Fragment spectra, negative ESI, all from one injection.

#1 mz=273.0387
[78.959,100] O3P-;[96.970,5] H2O4P-;[110.985,71] CH4O4P-;[241.012,21] C6H10O8P-;[273.038,93] C7H14O9P- precursor
ID: Ion C7H14O9P-, likely [M-H]- of C7H15O9P; structure open. Estimated probability 1.00. Energy setting: 27.5.
Candidates for C7H15O9P [M-H]-, with the chance of each: COP(=O)(O)OC1C(O)C(O)C(O)C(O)C1O, p=0.47 | COP(=O)(O)OC1OC(CO)C(O)C(O)C1O, p=0.13 | COP(=O)(O)OCC1OC(O)C(O)C(O)C1O, p=0.04 | not listed, p=0.36

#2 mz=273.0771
[214.064,32] C13H10O3-•;[229.087,100] C14H13O3-;[230.090,5];[246.053,5]
ID: Ion C15H13O5-, likely [M-H]- of C15H14O5; structure open. Estimated probability 0.98. Energy setting: 27.5.

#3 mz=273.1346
[57.034,2] C3H5O-;[59.014,2] C2H3O2-;[71.014,4] C3H3O2-;[85.030,2] C4H5O2-;[101.024,1];[108.022,1];[125.097,4] C8H13O-;[127.113,2];[171.103,14];[193.124,4] C12H17O2-;[199.134,1] C11H19O3-;[201.113,5] C10H17O4-;[209.118,4];[211.134,23] C12H19O3-;[213.112,2];[219.103,5];[227.128,4] C12H19O4-;[229.144,12] C12H21O4-;[237.113,13] C13H17O4-;[255.124,38] C13H19O5-;[256.127,2];[273.134,100] C13H21O6- precursor
ID: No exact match. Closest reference: 4-Oxododecanedioic acid, O=C(O)CCCCCCCC(=O)CCC(=O)O ([M-H]- 243.1238), shifted by +30.0106 (+CH2O). (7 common, 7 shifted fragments) Formula C13H22O6, [M-H]-. The scaffold is a hypothesis. Energy setting: 27.5.

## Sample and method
Organism listed for the study: Leonurus japonicus
MS platform: Q Exactive
Title: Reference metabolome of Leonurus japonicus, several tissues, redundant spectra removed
